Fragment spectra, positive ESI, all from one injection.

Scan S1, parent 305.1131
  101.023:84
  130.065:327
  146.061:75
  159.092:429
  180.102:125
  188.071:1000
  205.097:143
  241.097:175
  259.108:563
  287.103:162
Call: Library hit: 2-(3-carboxypropanoylamino)-3-indol-3-ylpropanoic acid; C15H16N2O5; [M+H]+; O=C(O)CCC(=O)NC(Cc1c[nH]c2ccccc12)C(=O)O. Eluted at 624 s.
Assigned peaks: 101.023: C4H5O3+; 130.065: C9H8N+ indolylmethyl (quinolinium); 146.061: C9H8NO+ loss of C6H9NO4; 159.092: C10H11N2+ tryptophan immonium; 188.071: C11H10NO2+ loss of C4H7NO3; 205.097: C11H13N2O2+ loss of C4H4O3; 241.097: C14H13N2O2+ loss of CH2O2 + H2O; 259.108: C14H15N2O3+ loss of CH2O2; 287.103: C15H15N2O4+ loss of H2O

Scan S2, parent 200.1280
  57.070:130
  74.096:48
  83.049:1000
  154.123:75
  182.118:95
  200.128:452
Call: The ion is C10H18NO3+. Eluted at 626 s.
Assigned peaks: 57.070: C4H9+ loss of C6H9NO3; 74.096: C4H12N+ loss of C6H6O3; 83.049: C5H7O+ loss of C5H11NO2; 154.123: C9H16NO+ loss of CH2O2; 182.118: C10H16NO2+ loss of H2O; 200.128: C10H18NO3+ precursor

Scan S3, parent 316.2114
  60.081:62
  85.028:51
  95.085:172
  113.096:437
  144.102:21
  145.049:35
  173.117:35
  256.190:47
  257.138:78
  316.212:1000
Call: C16H30NO5+; most likely C16H29NO5 as [M+H]+. No structure assigned. Eluted at 626 s.
Assigned peaks: 60.081: C3H10N+; 85.028: C4H5O2+; 95.085: C7H11+; 113.096: C7H13O+; 144.102: C7H14NO2+ loss of C9H16O3; 145.049: C6H9O4+ loss of C10H21NO; 173.117: C9H17O3+ loss of C7H13NO2; 256.190: C14H26NO3+ loss of C2H4O2; 257.138: C13H21O5+ loss of C3H9N; 316.212: C16H30NO5+ precursor

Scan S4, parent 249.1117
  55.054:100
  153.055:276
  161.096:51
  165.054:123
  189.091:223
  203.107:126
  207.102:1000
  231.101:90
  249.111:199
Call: The ion is C14H17O4+. Eluted at 628 s.
Assigned peaks: 55.054: C4H7+ loss of C10H10O4; 153.055: C8H9O3+ loss of C6H8O; 161.096: C11H13O+ loss of C3H4O3; 165.054: C9H9O3+ loss of C5H8O; 189.091: C12H13O2+ loss of C2H4O2; 203.107: C13H15O2+ loss of CH2O2; 207.102: C12H15O3+ loss of C2H2O; 231.101: C14H15O3+ loss of H2O; 249.111: C14H17O4+ precursor

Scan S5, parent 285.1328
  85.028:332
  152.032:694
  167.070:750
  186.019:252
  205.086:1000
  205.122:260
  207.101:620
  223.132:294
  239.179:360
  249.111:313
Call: C14H21O6+; most likely C14H20O6 as [M+H]+. No structure assigned. Eluted at 628 s.
Assigned peaks: 85.028: C4H5O2+; 167.070: C9H11O3+ loss of C5H10O3; 205.086: C12H13O3+ loss of C2H8O3; 205.122: C13H17O2+ loss of CH4O4; 207.101: C12H15O3+ loss of C2H6O3; 223.132: C13H19O3+ loss of CH2O3; 249.111: C14H17O4+ loss of 2 H2O

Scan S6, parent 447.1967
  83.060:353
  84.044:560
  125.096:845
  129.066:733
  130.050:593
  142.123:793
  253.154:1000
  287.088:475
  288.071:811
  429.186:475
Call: Ion formula probably C19H31N2O10+. Eluted at 628 s.
Assigned peaks: 83.060: C4H7N2+; 84.044: C4H6NO+; 125.096: C8H13O+; 129.066: C5H9N2O2+; 130.050: C5H8NO3+; 142.123: C8H16NO+; 253.154: C13H21N2O3+ loss of C6H10O7; 287.088: C11H15N2O7+ loss of C8H16O3; 288.071: C11H14NO8+ loss of C8H17NO2; 429.186: C19H29N2O9+ loss of H2O

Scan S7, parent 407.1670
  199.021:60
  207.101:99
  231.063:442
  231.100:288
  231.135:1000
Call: C19H28NaO8+; most likely C19H28O8 as [M+Na]+. No structure assigned. Eluted at 629 s.
Assigned peaks: 199.021: C6H8NaO6+; 207.101: C12H15O3+; 231.063: C11H12NaO4+ loss of C8H16O4; 231.100: C12H16NaO3+ loss of C7H12O5; 231.135: C13H20NaO2+ loss of C6H8O6

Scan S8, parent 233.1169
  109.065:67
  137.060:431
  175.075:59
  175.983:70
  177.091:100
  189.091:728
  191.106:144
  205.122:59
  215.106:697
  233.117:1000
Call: The ion is C14H17O3+. Eluted at 629 s.
Assigned peaks: 109.065: C7H9O+ loss of C7H8O2; 137.060: C8H9O2+ loss of C6H8O; 175.075: C11H11O2+ loss of C3H6O; 177.091: C11H13O2+ loss of C3H4O; 189.091: C12H13O2+ loss of C2H4O; 191.106: C12H15O2+ loss of C2H2O; 205.122: C13H17O2+ loss of CO; 215.106: C14H15O2+ loss of H2O; 233.117: C14H17O3+ precursor

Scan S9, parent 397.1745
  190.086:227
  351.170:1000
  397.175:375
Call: Benazeprilat, O=C(O)CN1C(=O)C(NC(CCc2ccccc2)C(=O)O)CCc2ccccc21 or a close isomer (C22H24N2O5, [M+H]+). Eluted at 629 s.
Possible structures for C22H24N2O5 [M+H]+ (probability): Benazeprilat, O=C(O)CN1C(=O)C(NC(CCc2ccccc2)C(=O)O)CCc2ccccc21 0.97; other 0.03
Assigned peaks: 190.086: C11H12NO2+; 351.170: C21H23N2O3+ loss of CH2O2; 397.175: C22H25N2O5+ precursor

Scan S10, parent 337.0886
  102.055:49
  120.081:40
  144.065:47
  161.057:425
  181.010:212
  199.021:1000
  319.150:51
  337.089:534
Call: C14H18NaO8+; most likely C14H18O8 as [M+Na]+. No structure assigned. Eluted at 630 s.
Assigned peaks: 161.057: C8H10NaO2+ loss of C6H8O6; 181.010: C6H6NaO5+ loss of C8H12O3; 199.021: C6H8NaO6+ loss of C8H10O2; 337.089: C14H18NaO8+ precursor

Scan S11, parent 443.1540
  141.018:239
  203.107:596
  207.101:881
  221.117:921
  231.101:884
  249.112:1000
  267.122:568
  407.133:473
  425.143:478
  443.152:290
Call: The ion is C20H27O11+. Eluted at 630 s.
Assigned peaks: 141.018: C6H5O4+; 203.107: C13H15O2+; 207.101: C12H15O3+; 221.117: C13H17O3+; 231.101: C14H15O3+; 249.112: C14H17O4+ loss of C6H10O7; 267.122: C14H19O5+ loss of C6H8O6; 407.133: C20H23O9+ loss of 2 H2O; 425.143: C20H25O10+ loss of H2O; 443.152: C20H27O11+ precursor

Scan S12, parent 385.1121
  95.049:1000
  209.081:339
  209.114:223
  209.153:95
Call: C17H21O10+; most likely C17H20O10 as [M+H]+. No structure assigned. Eluted at 630 s.
Assigned peaks: 95.049: C6H7O+; 209.081: C11H13O4+ loss of C6H8O6

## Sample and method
Organism or sample type: Homo sapiens
Preparation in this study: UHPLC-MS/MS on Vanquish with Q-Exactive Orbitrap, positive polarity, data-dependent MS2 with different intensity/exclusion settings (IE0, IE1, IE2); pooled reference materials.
Sample: method: LC-MS/MS positive, data-dependent MS2 setting IE0; treatment: smokers; material: urine
Title: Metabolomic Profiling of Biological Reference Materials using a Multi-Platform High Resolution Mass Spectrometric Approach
